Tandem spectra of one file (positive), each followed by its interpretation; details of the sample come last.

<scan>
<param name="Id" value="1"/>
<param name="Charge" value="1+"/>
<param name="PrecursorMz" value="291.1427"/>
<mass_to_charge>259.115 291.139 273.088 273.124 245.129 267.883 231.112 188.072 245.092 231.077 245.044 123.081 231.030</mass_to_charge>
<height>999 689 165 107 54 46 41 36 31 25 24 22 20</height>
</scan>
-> Unknown. It comes off at 154 s.

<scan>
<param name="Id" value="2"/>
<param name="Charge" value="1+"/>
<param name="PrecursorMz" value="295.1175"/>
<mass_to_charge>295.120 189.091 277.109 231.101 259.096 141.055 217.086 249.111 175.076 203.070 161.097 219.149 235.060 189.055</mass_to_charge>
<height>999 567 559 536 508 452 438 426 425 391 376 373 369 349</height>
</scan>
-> Assigned ions: 277.109 C15H17O5+, 235.060 C12H11O5+, 189.091 C12H13O2+, 175.076 C11H11O2+, 161.097 C11H13O+, 141.055 C7H9O3+. Composition C15H19O6+; not identified further. It comes off at 176 s.

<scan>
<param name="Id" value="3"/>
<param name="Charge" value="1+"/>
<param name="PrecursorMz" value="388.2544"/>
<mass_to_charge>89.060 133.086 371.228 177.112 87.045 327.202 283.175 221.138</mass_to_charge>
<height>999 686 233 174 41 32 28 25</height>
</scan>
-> Assigned ions: 133.086 C6H13O3+, 89.060 C4H9O2+. Best structure, with high confidence: Octaethylene glycol, OCCOCCOCCOCCOCCOCCOCCOCCO (C16H34O9, [M+NH4]+). Class: Organooxygen compounds. It comes off at 178 s.
Structure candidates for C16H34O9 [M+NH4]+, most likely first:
- 91% Octaethylene glycol, OCCOCCOCCOCCOCCOCCOCCOCCO
- 9% none of these

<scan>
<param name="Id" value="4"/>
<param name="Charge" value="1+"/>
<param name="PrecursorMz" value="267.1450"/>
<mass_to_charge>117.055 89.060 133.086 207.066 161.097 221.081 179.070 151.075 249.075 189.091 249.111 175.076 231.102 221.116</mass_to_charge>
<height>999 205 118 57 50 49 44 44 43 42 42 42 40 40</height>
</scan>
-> Assigned ions: 179.070 C10H11O3+, 151.075 C9H11O2+, 133.086 C6H13O3+, 117.055 C5H9O3+, 89.060 C4H9O2+. Likely formula C11H22O7 ([M+H]+, ion C11H23O7+). Class: Carboxylic acids and derivatives. It comes off at 174 s.
Structure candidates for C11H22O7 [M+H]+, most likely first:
- 6% COC(=O)COCCOCCOCCOCCO
- 4% CC(O)C(=O)OCCOCCOCCOCCO (in silico)
- 90% none of these

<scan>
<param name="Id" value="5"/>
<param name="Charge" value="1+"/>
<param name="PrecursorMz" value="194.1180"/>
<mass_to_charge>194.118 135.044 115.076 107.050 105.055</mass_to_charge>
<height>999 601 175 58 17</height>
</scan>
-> Main product ions: 135.044 C8H7O2+, 115.076 C6H11O2+. Composition C11H16NO2+; not identified further. It comes off at 145 s.

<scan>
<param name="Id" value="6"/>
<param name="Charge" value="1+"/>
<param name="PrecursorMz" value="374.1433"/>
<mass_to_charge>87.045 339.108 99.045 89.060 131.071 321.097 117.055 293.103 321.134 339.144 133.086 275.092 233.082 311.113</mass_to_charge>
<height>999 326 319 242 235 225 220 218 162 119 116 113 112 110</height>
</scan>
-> Fragment formulas: 339.108 C16H19O8+, 99.045 C5H7O2+, 89.060 C4H9O2+, 87.045 C4H7O2+. Likely formula C16H20O9 ([M+NH4]+, ion C16H24NO9+). It comes off at 176 s.

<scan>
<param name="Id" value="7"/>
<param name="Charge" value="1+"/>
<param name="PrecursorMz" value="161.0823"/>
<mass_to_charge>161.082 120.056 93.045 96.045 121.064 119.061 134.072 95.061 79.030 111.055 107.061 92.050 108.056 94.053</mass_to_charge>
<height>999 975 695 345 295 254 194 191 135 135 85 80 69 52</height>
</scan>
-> Fragments: 134.072 C7H8N3+, 120.056 C6H6N3+, 119.061 C7H7N2+, 93.045 C5H5N2+. Composition C8H9N4+; not identified further. It comes off at 17 s.

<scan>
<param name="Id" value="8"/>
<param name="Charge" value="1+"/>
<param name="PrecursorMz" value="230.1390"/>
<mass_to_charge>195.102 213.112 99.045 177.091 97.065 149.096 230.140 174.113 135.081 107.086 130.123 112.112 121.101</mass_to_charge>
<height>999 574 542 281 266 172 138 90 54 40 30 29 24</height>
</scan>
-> Composition C11H20NO4+; not identified further. It comes off at 198 s.

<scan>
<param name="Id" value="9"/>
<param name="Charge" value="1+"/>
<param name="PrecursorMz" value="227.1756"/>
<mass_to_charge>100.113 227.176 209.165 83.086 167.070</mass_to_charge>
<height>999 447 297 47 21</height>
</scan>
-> Peaks explained: 209.165 C12H21N2O+, 100.113 C6H14N+, 83.086 C6H11+. Composition C12H23N2O2+; not identified further. It comes off at 162 s.

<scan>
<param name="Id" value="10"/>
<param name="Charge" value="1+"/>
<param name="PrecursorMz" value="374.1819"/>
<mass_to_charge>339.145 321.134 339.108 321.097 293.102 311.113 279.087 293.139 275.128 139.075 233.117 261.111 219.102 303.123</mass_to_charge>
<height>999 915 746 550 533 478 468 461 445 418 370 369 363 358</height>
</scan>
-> Peaks explained: 339.145 C17H23O7+, 321.134 C17H21O6+, 311.113 C15H19O7+, 293.139 C16H21O5+, 293.102 C15H17O6+, 279.087 C14H15O6+. Likely formula C17H24O8 ([M+NH4]+, ion C17H28NO8+). It comes off at 197 s.

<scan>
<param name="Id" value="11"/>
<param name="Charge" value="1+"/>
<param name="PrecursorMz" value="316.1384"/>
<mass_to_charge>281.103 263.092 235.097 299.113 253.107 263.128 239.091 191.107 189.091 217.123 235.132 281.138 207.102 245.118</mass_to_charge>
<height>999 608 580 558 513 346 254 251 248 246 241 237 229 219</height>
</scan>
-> Main product ions: 299.113 C14H19O7+, 281.103 C14H17O6+, 263.092 C14H15O5+, 235.097 C13H15O4+. Likely formula C14H18O7 ([M+NH4]+, ion C14H22NO7+). It comes off at 178 s.

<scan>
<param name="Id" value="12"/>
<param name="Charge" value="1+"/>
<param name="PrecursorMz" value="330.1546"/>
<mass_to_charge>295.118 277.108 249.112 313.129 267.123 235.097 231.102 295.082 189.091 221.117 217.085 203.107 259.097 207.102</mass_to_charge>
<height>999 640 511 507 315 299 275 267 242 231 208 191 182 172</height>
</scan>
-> Assigned ions: 313.129 C15H21O7+, 295.118 C15H19O6+, 277.108 C15H17O5+, 249.112 C14H17O4+. Likely formula C15H20O7 ([M+NH4]+, ion C15H24NO7+). It comes off at 191 s.

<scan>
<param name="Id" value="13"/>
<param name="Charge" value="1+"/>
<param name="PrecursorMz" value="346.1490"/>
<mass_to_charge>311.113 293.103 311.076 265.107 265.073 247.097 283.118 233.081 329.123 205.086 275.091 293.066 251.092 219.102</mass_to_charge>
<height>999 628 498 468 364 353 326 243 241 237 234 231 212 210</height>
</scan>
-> Fragment formulas: 311.113 C15H19O7+, 293.103 C15H17O6+, 265.073 C13H13O6+, 247.097 C14H15O4+. Likely formula C15H20O8 ([M+NH4]+, ion C15H24NO8+). It comes off at 163 s.

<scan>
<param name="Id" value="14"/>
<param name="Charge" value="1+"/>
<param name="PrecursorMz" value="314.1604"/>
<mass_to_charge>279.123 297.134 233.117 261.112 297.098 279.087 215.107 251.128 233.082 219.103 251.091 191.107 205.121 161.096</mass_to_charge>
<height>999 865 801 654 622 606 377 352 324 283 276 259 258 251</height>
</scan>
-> Assigned ions: 297.134 C15H21O6+, 279.123 C15H19O5+, 251.128 C14H19O4+, 233.117 C14H17O3+, 233.082 C13H13O4+, 215.107 C14H15O2+. Likely formula C15H20O6 ([M+NH4]+, ion C15H24NO6+). It comes off at 188 s.

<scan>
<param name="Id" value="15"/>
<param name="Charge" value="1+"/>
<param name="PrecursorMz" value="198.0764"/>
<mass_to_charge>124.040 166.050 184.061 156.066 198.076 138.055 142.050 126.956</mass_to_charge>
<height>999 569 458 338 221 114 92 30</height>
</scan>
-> Assigned ions: 166.050 C8H8NO3+, 124.040 C6H6NO2+. Composition C9H12NO4+; not identified further. It comes off at 152 s.

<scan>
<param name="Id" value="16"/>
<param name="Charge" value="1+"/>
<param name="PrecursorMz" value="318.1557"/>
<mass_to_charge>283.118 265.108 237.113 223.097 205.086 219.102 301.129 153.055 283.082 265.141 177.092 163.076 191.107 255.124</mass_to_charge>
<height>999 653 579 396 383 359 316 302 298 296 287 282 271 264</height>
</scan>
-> Likely formula C14H20O7 ([M+NH4]+, ion C14H24NO7+). It comes off at 192 s.

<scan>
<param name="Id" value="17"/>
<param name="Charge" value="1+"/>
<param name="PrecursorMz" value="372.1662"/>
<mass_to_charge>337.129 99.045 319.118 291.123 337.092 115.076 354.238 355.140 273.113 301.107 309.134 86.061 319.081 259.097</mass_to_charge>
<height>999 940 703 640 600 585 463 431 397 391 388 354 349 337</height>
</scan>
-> Fragment formulas: 337.129 C17H21O7+, 319.118 C17H19O6+, 99.045 C5H7O2+. Composition C17H26NO8+; not identified further. It comes off at 184 s.

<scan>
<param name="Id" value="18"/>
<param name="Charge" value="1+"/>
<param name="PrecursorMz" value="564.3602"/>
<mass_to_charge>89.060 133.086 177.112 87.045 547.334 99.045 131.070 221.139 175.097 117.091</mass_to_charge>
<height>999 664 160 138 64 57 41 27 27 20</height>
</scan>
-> Peaks explained: 177.112 C8H17O4+, 133.086 C6H13O3+, 89.060 C4H9O2+. C24H50O13, seen as [M+NH4]+. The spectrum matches dodecaethylene glycol, OCCOCCOCCOCCOCCOCCOCCOCCOCCOCCOCCOCCO (MSI level 2). It comes off at 196 s.

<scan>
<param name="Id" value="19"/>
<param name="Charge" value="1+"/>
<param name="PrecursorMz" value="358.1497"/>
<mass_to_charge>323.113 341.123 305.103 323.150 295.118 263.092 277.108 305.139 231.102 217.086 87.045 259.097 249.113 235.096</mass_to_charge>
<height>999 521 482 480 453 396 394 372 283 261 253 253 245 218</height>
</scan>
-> Main product ions: 341.123 C16H21O8+, 323.113 C16H19O7+, 305.103 C16H17O6+, 295.118 C15H19O6+, 277.108 C15H17O5+, 263.092 C14H15O5+. Likely formula C16H20O8 ([M+NH4]+, ion C16H24NO8+). It comes off at 195 s.

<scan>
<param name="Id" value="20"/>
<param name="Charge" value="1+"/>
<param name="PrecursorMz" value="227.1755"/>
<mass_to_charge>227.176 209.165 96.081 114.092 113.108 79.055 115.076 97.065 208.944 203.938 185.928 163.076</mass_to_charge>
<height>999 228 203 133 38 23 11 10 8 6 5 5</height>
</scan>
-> Fragments: 209.165 C12H21N2O+, 96.081 C6H10N+. Composition C12H23N2O2+; not identified further. It comes off at 140 s.

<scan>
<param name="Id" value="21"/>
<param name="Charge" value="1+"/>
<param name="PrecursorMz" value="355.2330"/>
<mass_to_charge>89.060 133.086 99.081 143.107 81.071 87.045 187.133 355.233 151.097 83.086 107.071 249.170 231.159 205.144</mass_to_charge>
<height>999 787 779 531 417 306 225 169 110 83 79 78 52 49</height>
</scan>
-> Likely formula C16H34O8 ([M+H]+, ion C16H35O8+). Class: Organooxygen compounds. It comes off at 197 s.
Structure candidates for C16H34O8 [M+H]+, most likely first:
- 15% CCC(CO)(COCCOCCO)COCCOCCOCCO (in silico)
- 85% none of these

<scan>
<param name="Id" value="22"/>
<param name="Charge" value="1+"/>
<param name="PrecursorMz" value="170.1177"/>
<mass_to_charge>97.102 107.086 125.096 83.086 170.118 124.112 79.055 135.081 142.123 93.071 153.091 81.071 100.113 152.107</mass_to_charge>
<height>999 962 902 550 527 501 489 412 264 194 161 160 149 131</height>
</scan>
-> Main product ions: 125.096 C8H13O+, 124.112 C8H14N+, 107.086 C8H11+, 97.102 C7H13+, 83.086 C6H11+, 79.055 C6H7+. Composition C9H16NO2+; not identified further. It comes off at 192 s.
Structure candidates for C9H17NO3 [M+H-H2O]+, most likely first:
- 10% 9-amino-9-oxononanoic acid, NC(=O)CCCCCCCC(=O)O
- 90% none of these

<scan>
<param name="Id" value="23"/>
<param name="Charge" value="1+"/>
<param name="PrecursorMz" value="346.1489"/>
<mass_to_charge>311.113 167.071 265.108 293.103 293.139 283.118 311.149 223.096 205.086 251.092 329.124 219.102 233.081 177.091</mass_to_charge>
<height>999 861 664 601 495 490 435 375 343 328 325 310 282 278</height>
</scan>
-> Fragment formulas: 311.113 C15H19O7+, 265.108 C14H17O5+, 167.071 C9H11O3+. Likely formula C15H20O8 ([M+NH4]+, ion C15H24NO8+). It comes off at 198 s.

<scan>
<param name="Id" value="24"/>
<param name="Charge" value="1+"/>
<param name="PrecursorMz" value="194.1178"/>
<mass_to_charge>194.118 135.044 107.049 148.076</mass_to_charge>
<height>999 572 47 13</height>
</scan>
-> Fragments: 135.044 C8H7O2+, 107.049 C7H7O+. Composition C11H16NO2+; not identified further. It comes off at 52 s.

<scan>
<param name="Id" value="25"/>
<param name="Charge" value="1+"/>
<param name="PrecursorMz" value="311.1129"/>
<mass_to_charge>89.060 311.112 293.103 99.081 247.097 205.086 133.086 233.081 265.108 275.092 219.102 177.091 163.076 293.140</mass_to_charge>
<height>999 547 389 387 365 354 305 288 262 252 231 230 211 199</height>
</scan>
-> No annotation. It comes off at 186 s.

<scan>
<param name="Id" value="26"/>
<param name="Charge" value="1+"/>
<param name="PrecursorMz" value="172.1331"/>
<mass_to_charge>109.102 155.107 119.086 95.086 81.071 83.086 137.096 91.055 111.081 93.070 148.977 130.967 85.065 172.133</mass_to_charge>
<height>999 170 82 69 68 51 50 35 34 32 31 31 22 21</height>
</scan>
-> Assigned ions: 155.107 C9H15O2+, 109.102 C8H13+. Likely formula C9H14O2 ([M+NH4]+, ion C9H18NO2+). It comes off at 198 s.

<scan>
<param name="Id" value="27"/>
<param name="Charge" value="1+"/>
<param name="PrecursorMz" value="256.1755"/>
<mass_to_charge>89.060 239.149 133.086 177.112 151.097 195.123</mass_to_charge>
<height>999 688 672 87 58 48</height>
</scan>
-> Peaks explained: 239.149 C10H23O6+, 133.086 C6H13O3+, 89.060 C4H9O2+. Best structure, with high confidence: pentaethylene glycol, OCCOCCOCCOCCOCCO (C10H22O6, [M+NH4]+). Class: Organooxygen compounds. It comes off at 140 s.
Structure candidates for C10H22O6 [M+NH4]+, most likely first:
- 91% pentaethylene glycol, OCCOCCOCCOCCOCCO
- 9% none of these

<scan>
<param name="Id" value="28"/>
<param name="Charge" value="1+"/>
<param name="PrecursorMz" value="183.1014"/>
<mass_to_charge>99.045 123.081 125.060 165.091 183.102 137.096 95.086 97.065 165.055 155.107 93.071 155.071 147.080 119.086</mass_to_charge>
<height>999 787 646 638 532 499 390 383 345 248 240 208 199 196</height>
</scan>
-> Composition C10H15O3+; not identified further. It comes off at 168 s.

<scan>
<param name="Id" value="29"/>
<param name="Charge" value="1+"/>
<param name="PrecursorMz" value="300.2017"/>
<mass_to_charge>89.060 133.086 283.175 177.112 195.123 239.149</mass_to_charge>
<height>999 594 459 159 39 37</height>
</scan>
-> Fragments: 133.086 C6H13O3+, 89.060 C4H9O2+. Best structure, with high confidence: Hexaethylene glycol, OCCOCCOCCOCCOCCOCCO (C12H26O7, [M+NH4]+). Class: Organooxygen compounds. It comes off at 161 s.
Structure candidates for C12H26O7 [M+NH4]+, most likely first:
- 95% Hexaethylene glycol, OCCOCCOCCOCCOCCOCCO
- 5% none of these

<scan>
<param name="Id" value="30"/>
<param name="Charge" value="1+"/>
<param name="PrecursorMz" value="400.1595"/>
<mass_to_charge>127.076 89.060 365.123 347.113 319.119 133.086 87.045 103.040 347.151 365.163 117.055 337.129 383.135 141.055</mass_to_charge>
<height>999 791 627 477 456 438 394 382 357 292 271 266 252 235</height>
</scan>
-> Assigned ions: 127.076 C7H11O2+, 89.060 C4H9O2+. Likely formula C18H22O9 ([M+NH4]+, ion C18H26NO9+). It comes off at 194 s.

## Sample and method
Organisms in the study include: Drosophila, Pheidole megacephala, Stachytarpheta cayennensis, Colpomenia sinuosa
Acquired on: Q Exactive
Preparation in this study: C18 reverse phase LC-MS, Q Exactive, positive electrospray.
Latitude and longitude as deposited: 21.59 N, 157.95 W
Method: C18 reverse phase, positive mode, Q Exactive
Extract: methanol (100%)
Material: seawater dissolved organic matter
Dataset: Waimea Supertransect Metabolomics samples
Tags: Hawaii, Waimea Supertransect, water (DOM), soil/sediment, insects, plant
